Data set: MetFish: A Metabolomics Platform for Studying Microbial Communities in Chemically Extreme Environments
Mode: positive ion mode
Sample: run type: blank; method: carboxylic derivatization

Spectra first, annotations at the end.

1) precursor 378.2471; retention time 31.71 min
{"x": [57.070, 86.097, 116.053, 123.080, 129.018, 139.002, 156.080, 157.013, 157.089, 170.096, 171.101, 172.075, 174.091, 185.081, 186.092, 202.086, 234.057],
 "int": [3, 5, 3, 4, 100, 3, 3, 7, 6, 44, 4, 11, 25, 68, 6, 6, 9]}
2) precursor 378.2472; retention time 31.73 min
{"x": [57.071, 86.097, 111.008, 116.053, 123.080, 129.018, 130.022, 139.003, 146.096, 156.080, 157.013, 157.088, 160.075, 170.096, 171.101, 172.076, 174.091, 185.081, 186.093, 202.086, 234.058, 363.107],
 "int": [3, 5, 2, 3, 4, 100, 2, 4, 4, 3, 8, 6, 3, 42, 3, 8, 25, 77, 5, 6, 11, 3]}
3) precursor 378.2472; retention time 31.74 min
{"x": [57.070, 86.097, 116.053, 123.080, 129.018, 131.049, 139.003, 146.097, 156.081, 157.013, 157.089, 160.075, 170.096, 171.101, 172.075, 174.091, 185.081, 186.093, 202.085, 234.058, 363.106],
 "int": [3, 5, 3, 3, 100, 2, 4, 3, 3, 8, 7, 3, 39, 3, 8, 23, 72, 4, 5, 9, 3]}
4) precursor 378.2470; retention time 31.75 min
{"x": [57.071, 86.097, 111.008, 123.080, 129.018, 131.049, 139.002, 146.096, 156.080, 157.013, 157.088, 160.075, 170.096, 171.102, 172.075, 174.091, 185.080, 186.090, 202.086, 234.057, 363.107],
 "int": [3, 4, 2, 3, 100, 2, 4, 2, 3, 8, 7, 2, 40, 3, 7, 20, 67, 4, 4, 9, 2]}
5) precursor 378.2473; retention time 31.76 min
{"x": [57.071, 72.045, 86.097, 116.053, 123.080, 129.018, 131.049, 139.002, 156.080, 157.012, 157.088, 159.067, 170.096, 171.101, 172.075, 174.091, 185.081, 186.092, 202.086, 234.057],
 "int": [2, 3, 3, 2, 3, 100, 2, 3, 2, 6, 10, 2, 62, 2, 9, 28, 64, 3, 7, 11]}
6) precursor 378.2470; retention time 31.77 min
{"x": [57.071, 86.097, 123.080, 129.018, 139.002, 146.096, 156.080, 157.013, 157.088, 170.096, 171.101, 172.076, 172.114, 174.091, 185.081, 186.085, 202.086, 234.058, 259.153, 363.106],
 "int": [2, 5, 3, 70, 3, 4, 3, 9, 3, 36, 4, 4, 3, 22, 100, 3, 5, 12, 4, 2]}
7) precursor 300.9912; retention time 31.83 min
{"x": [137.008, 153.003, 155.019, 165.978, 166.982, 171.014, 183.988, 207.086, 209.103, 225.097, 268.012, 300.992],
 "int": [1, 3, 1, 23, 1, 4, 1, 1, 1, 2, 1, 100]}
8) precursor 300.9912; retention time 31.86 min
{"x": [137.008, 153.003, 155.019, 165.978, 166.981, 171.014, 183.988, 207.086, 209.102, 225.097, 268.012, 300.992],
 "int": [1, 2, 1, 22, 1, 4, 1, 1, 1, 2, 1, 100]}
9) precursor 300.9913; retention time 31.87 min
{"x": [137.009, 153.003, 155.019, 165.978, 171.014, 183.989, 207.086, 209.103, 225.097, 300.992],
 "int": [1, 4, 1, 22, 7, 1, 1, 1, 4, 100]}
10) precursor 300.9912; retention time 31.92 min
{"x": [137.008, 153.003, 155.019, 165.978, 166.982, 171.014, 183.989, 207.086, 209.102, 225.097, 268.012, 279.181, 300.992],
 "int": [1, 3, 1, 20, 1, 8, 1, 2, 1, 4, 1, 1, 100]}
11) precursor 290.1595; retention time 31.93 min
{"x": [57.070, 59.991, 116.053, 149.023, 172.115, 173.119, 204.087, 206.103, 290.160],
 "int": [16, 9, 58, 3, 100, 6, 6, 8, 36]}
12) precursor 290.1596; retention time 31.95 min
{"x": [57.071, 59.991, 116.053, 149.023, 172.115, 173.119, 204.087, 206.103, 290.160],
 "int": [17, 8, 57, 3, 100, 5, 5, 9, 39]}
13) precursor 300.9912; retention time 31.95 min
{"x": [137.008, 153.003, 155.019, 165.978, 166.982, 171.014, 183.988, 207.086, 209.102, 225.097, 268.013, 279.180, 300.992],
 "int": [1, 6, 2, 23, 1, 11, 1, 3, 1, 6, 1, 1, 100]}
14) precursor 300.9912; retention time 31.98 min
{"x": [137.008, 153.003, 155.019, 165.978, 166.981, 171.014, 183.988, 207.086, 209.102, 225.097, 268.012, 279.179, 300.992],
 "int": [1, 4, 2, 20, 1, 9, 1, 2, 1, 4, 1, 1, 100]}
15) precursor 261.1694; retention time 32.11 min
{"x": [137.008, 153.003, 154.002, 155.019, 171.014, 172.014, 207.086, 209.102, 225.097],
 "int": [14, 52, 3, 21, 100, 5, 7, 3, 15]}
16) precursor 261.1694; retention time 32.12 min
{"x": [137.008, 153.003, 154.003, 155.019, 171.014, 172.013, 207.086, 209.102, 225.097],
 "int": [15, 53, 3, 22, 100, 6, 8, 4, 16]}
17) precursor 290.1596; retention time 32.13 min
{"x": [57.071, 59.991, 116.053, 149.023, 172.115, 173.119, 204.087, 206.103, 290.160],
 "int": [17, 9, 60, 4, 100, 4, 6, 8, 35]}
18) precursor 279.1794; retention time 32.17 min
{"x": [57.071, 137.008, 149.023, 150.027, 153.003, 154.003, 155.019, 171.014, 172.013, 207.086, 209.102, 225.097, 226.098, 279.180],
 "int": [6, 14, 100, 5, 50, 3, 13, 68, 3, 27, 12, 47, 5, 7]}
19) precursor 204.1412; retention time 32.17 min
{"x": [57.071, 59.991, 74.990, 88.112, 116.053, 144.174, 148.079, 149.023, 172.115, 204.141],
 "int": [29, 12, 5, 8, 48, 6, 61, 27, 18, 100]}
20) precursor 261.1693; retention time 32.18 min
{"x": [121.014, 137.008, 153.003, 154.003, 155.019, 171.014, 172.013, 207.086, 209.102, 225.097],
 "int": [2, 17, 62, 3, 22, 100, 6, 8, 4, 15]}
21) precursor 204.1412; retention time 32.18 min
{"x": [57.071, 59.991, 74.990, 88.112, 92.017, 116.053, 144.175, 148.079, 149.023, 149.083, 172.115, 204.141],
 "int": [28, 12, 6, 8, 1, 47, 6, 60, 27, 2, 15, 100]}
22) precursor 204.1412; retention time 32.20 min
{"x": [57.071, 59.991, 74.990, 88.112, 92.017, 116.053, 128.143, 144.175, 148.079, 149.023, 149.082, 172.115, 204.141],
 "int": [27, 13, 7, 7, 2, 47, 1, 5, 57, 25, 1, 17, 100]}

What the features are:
1 (378.2471): Composition C18H36NO7+; not identified further. Class: Carboxylic acids and derivatives. (p = 1.00).
Fragment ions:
123.080 C8H11O+
129.018 C5H5O4+
157.013 C6H5O5+
170.096 C12H12N+
172.075 C11H10NO+
174.091 C11H12NO+
185.081 C9H13O4+
202.086 C12H12NO2+
2 (378.2472): Composition C18H36NO7+; not identified further. Class: Carboxylic acids and derivatives. (p = 1.00).
Fragment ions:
129.018 C5H5O4+
157.013 C6H5O5+
170.096 C12H12N+
172.076 C11H10NO+
174.091 C11H12NO+
185.081 C9H13O4+
202.086 C12H12NO2+
3 (378.2472): Composition C18H36NO7+; not identified further. Class: Carboxylic acids and derivatives.
Fragment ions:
129.018 C5H5O4+
157.013 C6H5O5+
170.096 C12H12N+
172.075 C11H10NO+
174.091 C11H12NO+
185.081 C9H13O4+
202.085 C12H12NO2+
4 (378.2470): Composition C18H36NO7+; not identified further. Class: Carboxylic acids and derivatives.
Fragment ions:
129.018 C5H5O4+
157.013 C6H5O5+
170.096 C12H12N+
172.075 C11H10NO+
174.091 C11H12NO+
185.080 C9H13O4+
202.086 C12H12NO2+
5 (378.2473): Composition C18H36NO7+; not identified further. Class: Carboxylic acids and derivatives. (p = 1.00).
Fragment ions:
129.018 C5H5O4+
157.012 C6H5O5+
157.088 C11H11N+•
170.096 C12H12N+
172.075 C11H10NO+
174.091 C11H12NO+
185.081 C9H13O4+
202.086 C12H12NO2+
6 (378.2470): Composition C18H36NO7+; not identified further. Class: Carboxylic acids and derivatives. (p = 1.00).
Fragment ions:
129.018 C5H5O4+
157.013 C6H5O5+
170.096 C12H12N+
172.076 C11H10NO+
174.091 C11H12NO+
185.081 C9H13O4+
202.086 C12H12NO2+
7 (300.9912): Likely formula C14H8N2S3 ([M+H]+, ion C14H9N2S3+). (p = 0.96).
Possible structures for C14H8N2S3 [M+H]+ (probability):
2-(1,3-benzothiazol-2-ylsulfanyl)-1,3-benzothiazole, c1ccc2sc(Sc3nc4ccccc4s3)nc2c1: 18%
1-isothiocyanato-4-(4-isothiocyanatophenyl)sulfanylbenzene, S=C=Nc1ccc(Sc2ccc(N=C=S)cc2)cc1: 15%
1-isothiocyanato-2-(2-isothiocyanatophenyl)sulfanylbenzene, S=C=Nc1ccccc1Sc1ccccc1N=C=S: 3%
other: 64%
Fragment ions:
165.978 C7H4NS2+
300.992 C14H9N2S3+ precursor
8 (300.9912): Likely formula C14H8N2S3 ([M+H]+, ion C14H9N2S3+). (p = 0.96).
Possible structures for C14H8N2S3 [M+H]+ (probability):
2-(1,3-benzothiazol-2-ylsulfanyl)-1,3-benzothiazole, c1ccc2sc(Sc3nc4ccccc4s3)nc2c1: 18%
1-isothiocyanato-4-(4-isothiocyanatophenyl)sulfanylbenzene, S=C=Nc1ccc(Sc2ccc(N=C=S)cc2)cc1: 15%
1-isothiocyanato-2-(2-isothiocyanatophenyl)sulfanylbenzene, S=C=Nc1ccccc1Sc1ccccc1N=C=S: 3%
other: 64%
Fragment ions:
165.978 C7H4NS2+
300.992 C14H9N2S3+ precursor
9 (300.9913): Likely formula C14H8N2S3 ([M+H]+, ion C14H9N2S3+). (p = 0.96).
Possible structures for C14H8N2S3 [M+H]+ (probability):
2-(1,3-benzothiazol-2-ylsulfanyl)-1,3-benzothiazole, c1ccc2sc(Sc3nc4ccccc4s3)nc2c1: 18%
1-isothiocyanato-4-(4-isothiocyanatophenyl)sulfanylbenzene, S=C=Nc1ccc(Sc2ccc(N=C=S)cc2)cc1: 15%
1-isothiocyanato-2-(2-isothiocyanatophenyl)sulfanylbenzene, S=C=Nc1ccccc1Sc1ccccc1N=C=S: 3%
other: 64%
Fragment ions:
165.978 C7H4NS2+
300.992 C14H9N2S3+ precursor
10 (300.9912): Likely formula C14H8N2S3 ([M+H]+, ion C14H9N2S3+).
Possible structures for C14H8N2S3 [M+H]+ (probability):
2-(1,3-benzothiazol-2-ylsulfanyl)-1,3-benzothiazole, c1ccc2sc(Sc3nc4ccccc4s3)nc2c1: 18%
1-isothiocyanato-4-(4-isothiocyanatophenyl)sulfanylbenzene, S=C=Nc1ccc(Sc2ccc(N=C=S)cc2)cc1: 15%
1-isothiocyanato-2-(2-isothiocyanatophenyl)sulfanylbenzene, S=C=Nc1ccccc1Sc1ccccc1N=C=S: 3%
other: 64%
Fragment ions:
165.978 C7H4NS2+
300.992 C14H9N2S3+ precursor
11 (290.1595): Likely formula C14H27NOS2 ([M+H]+, ion C14H28NOS2+). (p = 0.74).
Fragment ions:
57.070 C4H9+
59.991 CH2NS+
116.053 C5H10NS+
172.115 C9H18NS+
204.087 C9H18NS2+ loss of C5H10O
206.103 C9H20NS2+ loss of C5H8O
290.160 C14H28NOS2+ precursor
12 (290.1596): Likely formula C14H27NOS2 ([M+H]+, ion C14H28NOS2+).
Fragment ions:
57.071 C4H9+
59.991 CH2NS+
116.053 C5H10NS+
172.115 C9H18NS+
204.087 C9H18NS2+ loss of C5H10O
206.103 C9H20NS2+ loss of C5H8O
290.160 C14H28NOS2+ precursor
13 (300.9912): Likely formula C14H8N2S3 ([M+H]+, ion C14H9N2S3+). (p = 0.96).
Possible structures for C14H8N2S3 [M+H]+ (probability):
2-(1,3-benzothiazol-2-ylsulfanyl)-1,3-benzothiazole, c1ccc2sc(Sc3nc4ccccc4s3)nc2c1: 18%
1-isothiocyanato-4-(4-isothiocyanatophenyl)sulfanylbenzene, S=C=Nc1ccc(Sc2ccc(N=C=S)cc2)cc1: 15%
1-isothiocyanato-2-(2-isothiocyanatophenyl)sulfanylbenzene, S=C=Nc1ccccc1Sc1ccccc1N=C=S: 3%
other: 64%
Fragment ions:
165.978 C7H4NS2+
300.992 C14H9N2S3+ precursor
14 (300.9912): Likely formula C14H8N2S3 ([M+H]+, ion C14H9N2S3+).
Possible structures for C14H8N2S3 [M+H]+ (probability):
2-(1,3-benzothiazol-2-ylsulfanyl)-1,3-benzothiazole, c1ccc2sc(Sc3nc4ccccc4s3)nc2c1: 18%
1-isothiocyanato-4-(4-isothiocyanatophenyl)sulfanylbenzene, S=C=Nc1ccc(Sc2ccc(N=C=S)cc2)cc1: 15%
1-isothiocyanato-2-(2-isothiocyanatophenyl)sulfanylbenzene, S=C=Nc1ccccc1Sc1ccccc1N=C=S: 3%
other: 64%
Fragment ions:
165.978 C7H4NS2+
300.992 C14H9N2S3+ precursor
15 (261.1694): No annotation.
16 (261.1694): No annotation.
17 (290.1596): Likely formula C14H27NOS2 ([M+H]+, ion C14H28NOS2+). (p = 0.74).
Fragment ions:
57.071 C4H9+
59.991 CH2NS+
116.053 C5H10NS+
172.115 C9H18NS+
204.087 C9H18NS2+ loss of C5H10O
206.103 C9H20NS2+ loss of C5H8O
290.160 C14H28NOS2+ precursor
18 (279.1794): No confident match or formula.
19 (204.1412): Likely formula C10H21NOS ([M+H]+, ion C10H22NOS+). Class: Organonitrogen compounds. (p = 0.99).
Possible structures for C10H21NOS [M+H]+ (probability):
O-methyl N,N-dibutylcarbamothioate, CCCCN(CCCC)C(=S)OC: 53%
other: 47%
Fragment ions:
57.071 C4H9+
59.991 CH2NS+
74.990 C2H3OS+
88.112 C5H14N+
116.053 C5H10NS+ loss of C5H12O
144.174 C9H22N+ loss of COS
148.079 C6H14NOS+ loss of C4H8
172.115 C9H18NS+ loss of CH4O
204.141 C10H22NOS+ precursor
20 (261.1693): No confident match or formula.
21 (204.1412): Likely formula C10H21NOS ([M+H]+, ion C10H22NOS+). Class: Organonitrogen compounds.
Possible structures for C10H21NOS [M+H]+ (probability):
O-methyl N,N-dibutylcarbamothioate, CCCCN(CCCC)C(=S)OC: 53%
other: 47%
Fragment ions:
57.071 C4H9+
59.991 CH2NS+
74.990 C2H3OS+
88.112 C5H14N+
116.053 C5H10NS+ loss of C5H12O
144.175 C9H22N+ loss of COS
148.079 C6H14NOS+ loss of C4H8
172.115 C9H18NS+ loss of CH4O
204.141 C10H22NOS+ precursor
22 (204.1412): Likely formula C10H21NOS ([M+H]+, ion C10H22NOS+). Class: Organonitrogen compounds. (p = 0.99).
Possible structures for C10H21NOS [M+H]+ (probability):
O-methyl N,N-dibutylcarbamothioate, CCCCN(CCCC)C(=S)OC: 53%
other: 47%
Fragment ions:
57.071 C4H9+
59.991 CH2NS+
74.990 C2H3OS+
88.112 C5H14N+
116.053 C5H10NS+ loss of C5H12O
144.175 C9H22N+ loss of COS
148.079 C6H14NOS+ loss of C4H8
172.115 C9H18NS+ loss of CH4O
204.141 C10H22NOS+ precursor
